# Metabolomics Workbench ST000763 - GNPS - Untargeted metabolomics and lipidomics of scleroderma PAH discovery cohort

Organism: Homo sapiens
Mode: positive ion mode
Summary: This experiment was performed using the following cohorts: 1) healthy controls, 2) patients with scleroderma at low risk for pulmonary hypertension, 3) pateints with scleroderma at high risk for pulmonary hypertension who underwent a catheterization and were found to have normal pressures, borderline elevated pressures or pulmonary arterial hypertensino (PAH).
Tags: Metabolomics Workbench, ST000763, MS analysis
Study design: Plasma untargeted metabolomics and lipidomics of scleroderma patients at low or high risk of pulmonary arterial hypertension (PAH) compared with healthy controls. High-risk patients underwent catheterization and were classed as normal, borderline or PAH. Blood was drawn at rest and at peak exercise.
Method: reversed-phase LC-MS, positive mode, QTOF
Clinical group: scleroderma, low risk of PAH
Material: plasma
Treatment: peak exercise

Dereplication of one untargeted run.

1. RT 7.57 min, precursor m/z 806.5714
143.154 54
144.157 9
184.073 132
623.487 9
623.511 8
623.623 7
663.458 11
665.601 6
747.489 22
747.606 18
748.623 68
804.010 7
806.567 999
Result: Level 3: PC 38:6 | C46H80NO8P | [M+H]+.
Peak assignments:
m/z 806.567 precursor
m/z 184.073 C5H15NO4P+

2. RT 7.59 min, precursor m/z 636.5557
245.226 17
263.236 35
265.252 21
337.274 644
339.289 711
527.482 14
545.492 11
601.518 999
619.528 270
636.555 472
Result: Level 3: DG 18:1_18:2 | C39H70O5 | [M+NH4]+.
Peak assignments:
m/z 636.555 precursor
m/z 619.528 C39H71O5+ loss of NH3
m/z 601.518 C39H69O4+ loss of H2O + NH3
m/z 339.289 C21H39O3+
m/z 337.274 C21H37O3+

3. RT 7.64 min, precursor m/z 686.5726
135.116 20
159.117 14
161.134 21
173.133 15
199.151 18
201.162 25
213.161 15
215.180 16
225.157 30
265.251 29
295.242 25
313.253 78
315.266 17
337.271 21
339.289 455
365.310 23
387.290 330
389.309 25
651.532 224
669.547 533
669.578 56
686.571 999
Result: Fragments are those of a diacylglycerol. Mass fits DG 18:1_22:5, C43H72O5, as [M+NH4]+.
Peak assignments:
m/z 686.571 precursor
m/z 669.547 C43H73O5+ loss of NH3
m/z 651.532 C43H71O4+ loss of H2O + NH3
m/z 387.290 C25H39O3+
m/z 339.289 C21H39O3+
m/z 313.253 C22H33O+
m/z 295.242 C22H31+
m/z 265.251 C18H33O+

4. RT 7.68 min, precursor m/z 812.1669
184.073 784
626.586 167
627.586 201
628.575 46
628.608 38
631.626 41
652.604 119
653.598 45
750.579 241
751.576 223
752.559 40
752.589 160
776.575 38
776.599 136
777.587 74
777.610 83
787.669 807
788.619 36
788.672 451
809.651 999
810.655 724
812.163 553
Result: No confident match or formula.

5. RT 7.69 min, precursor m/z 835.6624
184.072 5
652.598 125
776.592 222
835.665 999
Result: Lipid SM 42:2;O2 (C47H93N2O6P, [M+Na]+); chains and positions are not fixed.
Peak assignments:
m/z 835.665 precursor
m/z 776.592 C44H84NNaO6P+ loss of C3H9N

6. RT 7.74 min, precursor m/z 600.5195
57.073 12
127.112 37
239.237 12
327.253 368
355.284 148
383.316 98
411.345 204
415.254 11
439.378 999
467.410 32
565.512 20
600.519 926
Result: triacylglycerol; TG 32:0; C35H66O6; [M+NH4]+.
Peak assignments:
m/z 600.519 precursor
m/z 439.378 C27H51O4+ loss of C8H19NO2
m/z 411.345 C25H47O4+ loss of C10H23NO2
m/z 383.316 C23H43O4+
m/z 355.284 C21H39O4+
m/z 327.253 C19H35O4+

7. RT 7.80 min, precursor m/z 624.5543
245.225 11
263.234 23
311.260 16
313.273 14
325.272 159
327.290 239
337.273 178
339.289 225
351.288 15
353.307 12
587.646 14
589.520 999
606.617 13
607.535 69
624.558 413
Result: Fragments are those of a diacylglycerol. Mass fits DG 35:2, C38H70O5, as [M+NH4]+.
Peak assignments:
m/z 624.558 precursor
m/z 589.520 C38H69O4+ loss of H2O + NH3
m/z 339.289 C21H39O3+
m/z 337.273 C21H37O3+
m/z 327.290 C20H39O3+
m/z 325.272 C20H37O3+

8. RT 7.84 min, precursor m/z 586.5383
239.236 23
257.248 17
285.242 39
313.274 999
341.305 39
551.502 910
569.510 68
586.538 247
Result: Level 3: DG 16:0_16:0 | C35H68O5 | [M+NH4]+.
Peak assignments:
m/z 586.538 precursor
m/z 551.502 C35H67O4+ loss of H2O + NH3
m/z 313.274 C19H37O3+

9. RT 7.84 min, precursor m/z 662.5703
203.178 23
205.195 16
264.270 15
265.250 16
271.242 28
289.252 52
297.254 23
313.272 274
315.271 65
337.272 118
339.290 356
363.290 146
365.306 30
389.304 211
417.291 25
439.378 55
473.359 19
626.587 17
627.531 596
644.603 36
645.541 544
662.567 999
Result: Lipid: DG 38:4 (C41H72O5, [M+NH4]+).
Peak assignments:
m/z 662.567 precursor
m/z 627.531 C41H71O4+ loss of H2O + NH3
m/z 439.378 C27H51O4+
m/z 389.304 C25H41O3+
m/z 365.306 C23H41O3+
m/z 363.290 C23H39O3+
m/z 339.290 C21H39O3+
m/z 337.272 C21H37O3+
m/z 315.271 C22H35O+
m/z 313.272 C19H37O3+
m/z 289.252 C20H33O+
m/z 271.242 C20H31+

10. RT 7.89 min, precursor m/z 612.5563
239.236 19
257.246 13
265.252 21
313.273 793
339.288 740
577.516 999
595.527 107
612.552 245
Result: Fragments are those of a diacylglycerol. Mass fits DG 16:0_18:1, C37H70O5, as [M+NH4]+.
Peak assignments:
m/z 612.552 precursor
m/z 595.527 C37H71O5+ loss of NH3
m/z 339.288 C21H39O3+
m/z 313.273 C19H37O3+

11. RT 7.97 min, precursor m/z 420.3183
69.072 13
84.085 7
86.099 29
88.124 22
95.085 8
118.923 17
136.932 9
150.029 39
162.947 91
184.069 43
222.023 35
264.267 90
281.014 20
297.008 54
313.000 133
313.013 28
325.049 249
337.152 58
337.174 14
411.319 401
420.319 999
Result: No confident match or formula.

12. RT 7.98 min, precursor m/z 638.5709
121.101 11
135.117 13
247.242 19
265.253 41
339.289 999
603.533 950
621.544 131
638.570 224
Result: [M+NH4]+ of DG 18:1_18:1, C39H72O5 (rule-based lipid annotation).
Peak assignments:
m/z 638.570 precursor
m/z 621.544 C39H73O5+ loss of NH3
m/z 603.533 C39H71O4+ loss of H2O + NH3
m/z 339.289 C21H39O3+
m/z 265.253 C18H33O+

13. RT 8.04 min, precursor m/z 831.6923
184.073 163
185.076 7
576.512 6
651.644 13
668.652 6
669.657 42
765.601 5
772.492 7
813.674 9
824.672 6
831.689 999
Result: Unknown.

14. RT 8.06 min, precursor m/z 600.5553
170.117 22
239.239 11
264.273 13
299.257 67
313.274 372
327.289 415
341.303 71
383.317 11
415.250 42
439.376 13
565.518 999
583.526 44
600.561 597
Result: DG 16:0_17:0, C36H70O5, [M+NH4]+; diacylglycerol by its class-specific fragments.
Peak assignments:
m/z 600.561 precursor
m/z 565.518 C36H69O4+ loss of H2O + NH3
m/z 341.303 C21H41O3+
m/z 327.289 C20H39O3+
m/z 313.274 C19H37O3+
m/z 299.257 C18H35O3+

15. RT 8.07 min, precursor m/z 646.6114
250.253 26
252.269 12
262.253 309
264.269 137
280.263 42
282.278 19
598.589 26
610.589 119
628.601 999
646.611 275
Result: Ion formula C42H80NO3+; adduct and structure open. Likely class: Sphingolipids.
Peak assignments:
m/z 646.611 precursor
m/z 628.601 C42H78NO2+ loss of H2O
m/z 610.589 C42H76NO+ loss of 2 H2O
m/z 280.263 C18H34NO+
m/z 264.269 C18H34N+
m/z 262.253 C18H32N+

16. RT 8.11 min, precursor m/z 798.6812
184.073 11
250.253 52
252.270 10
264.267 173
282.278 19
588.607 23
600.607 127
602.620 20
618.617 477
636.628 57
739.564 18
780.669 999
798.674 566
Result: Best formula C47H91NO8 as [M+H]+; not identified further.
Peak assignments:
m/z 798.674 precursor
m/z 780.669 C47H90NO7+ loss of H2O
m/z 636.628 C41H82NO3+ loss of C6H10O5
m/z 618.617 C41H80NO2+ loss of C6H12O6
m/z 600.607 C41H78NO+ loss of C6H14O7
m/z 264.267 C18H34N+
m/z 250.253 C17H32N+

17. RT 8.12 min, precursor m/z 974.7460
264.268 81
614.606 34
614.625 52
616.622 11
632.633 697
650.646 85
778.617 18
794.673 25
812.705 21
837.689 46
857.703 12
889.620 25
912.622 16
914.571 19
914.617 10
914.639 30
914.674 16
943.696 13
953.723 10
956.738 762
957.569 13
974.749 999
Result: Likely formula C54H103NO13 ([M+H]+, ion C54H104NO13+). Likely class: Sphingolipids.
Peak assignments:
m/z 974.749 precursor
m/z 956.738 C54H102NO12+ loss of H2O
m/z 650.646 C42H84NO3+
m/z 632.633 C42H82NO2+
m/z 614.625 C42H80NO+
m/z 614.606 C38H80NO4+
m/z 264.268 C18H34N+

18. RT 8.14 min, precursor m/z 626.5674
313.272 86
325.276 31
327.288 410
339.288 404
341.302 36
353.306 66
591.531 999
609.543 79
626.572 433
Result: Fragments are those of a diacylglycerol. Mass fits DG 17:0_18:1, C38H72O5, as [M+NH4]+.
Peak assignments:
m/z 626.572 precursor
m/z 609.543 C38H73O5+ loss of NH3
m/z 353.306 C22H41O3+
m/z 339.288 C21H39O3+
m/z 327.288 C20H39O3+
m/z 313.272 C19H37O3+

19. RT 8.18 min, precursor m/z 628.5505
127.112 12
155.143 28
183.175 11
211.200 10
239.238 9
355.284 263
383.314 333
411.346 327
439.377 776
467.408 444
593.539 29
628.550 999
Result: Level 3: TG 34:0 | C37H70O6 | [M+NH4]+.
Peak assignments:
m/z 467.408 C29H55O4+ loss of C8H19NO2
m/z 439.377 C27H51O4+ loss of C10H23NO2
m/z 411.346 C25H47O4+
m/z 383.314 C23H43O4+
m/z 355.284 C21H39O4+

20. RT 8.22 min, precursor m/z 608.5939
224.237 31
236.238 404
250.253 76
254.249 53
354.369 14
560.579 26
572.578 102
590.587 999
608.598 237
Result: Ion formula C39H78NO3+; adduct and structure open. Likely class: Sphingolipids.
Peak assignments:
m/z 608.598 precursor
m/z 590.587 C39H76NO2+ loss of H2O
m/z 572.578 C39H74NO+ loss of 2 H2O
m/z 254.249 C16H32NO+
m/z 250.253 C17H32N+
m/z 236.238 C16H30N+

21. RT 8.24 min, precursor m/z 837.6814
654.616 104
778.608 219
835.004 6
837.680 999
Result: Lipid SM 42:1;O2 (C47H95N2O6P, [M+Na]+); chains and positions are not fixed.
Peak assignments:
m/z 837.680 precursor
m/z 778.608 C44H86NNaO6P+ loss of C3H9N

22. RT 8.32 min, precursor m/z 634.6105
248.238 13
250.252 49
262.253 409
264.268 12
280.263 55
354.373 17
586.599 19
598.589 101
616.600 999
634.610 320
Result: Ion formula C41H80NO3+; adduct and structure open.
Peak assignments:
m/z 634.610 precursor
m/z 616.600 C41H78NO2+ loss of H2O
m/z 598.589 C41H76NO+ loss of 2 H2O
m/z 280.263 C18H34NO+
m/z 262.253 C18H32N+

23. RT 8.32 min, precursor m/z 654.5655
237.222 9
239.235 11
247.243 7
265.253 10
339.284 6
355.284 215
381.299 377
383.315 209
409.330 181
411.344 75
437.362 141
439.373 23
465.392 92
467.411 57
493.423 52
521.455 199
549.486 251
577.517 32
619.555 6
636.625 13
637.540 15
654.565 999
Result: [M+NH4]+ of TG 36:1, C39H72O6 (rule-based lipid annotation).
Peak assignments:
m/z 654.565 precursor
m/z 577.517 C37H69O4+ loss of C2H7NO2
m/z 549.486 C35H65O4+ loss of C4H11NO2
m/z 521.455 C33H61O4+ loss of C6H15NO2
m/z 493.423 C31H57O4+ loss of C8H19NO2
m/z 467.411 C29H55O4+ loss of C10H21NO2
m/z 465.392 C29H53O4+ loss of C10H23NO2
m/z 437.362 C27H49O4+
m/z 409.330 C25H45O4+
m/z 383.315 C23H43O4+
m/z 381.299 C23H41O4+
m/z 355.284 C21H39O4+

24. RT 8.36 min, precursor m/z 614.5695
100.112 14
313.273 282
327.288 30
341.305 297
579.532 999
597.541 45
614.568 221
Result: Lipid: DG 16:0_18:0 (C37H72O5, [M+NH4]+).
Peak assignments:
m/z 614.568 precursor
m/z 579.532 C37H71O4+ loss of H2O + NH3
m/z 341.305 C21H41O3+
m/z 313.273 C19H37O3+

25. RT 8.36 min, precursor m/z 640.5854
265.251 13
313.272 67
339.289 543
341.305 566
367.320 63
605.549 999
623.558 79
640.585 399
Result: DG 18:0_18:1, C39H74O5, [M+NH4]+; diacylglycerol by its class-specific fragments.
Peak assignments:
m/z 640.585 precursor
m/z 623.558 C39H75O5+ loss of NH3
m/z 605.549 C39H73O4+ loss of H2O + NH3
m/z 367.320 C23H43O3+
m/z 341.305 C21H41O3+
m/z 339.289 C21H39O3+
m/z 313.272 C19H37O3+
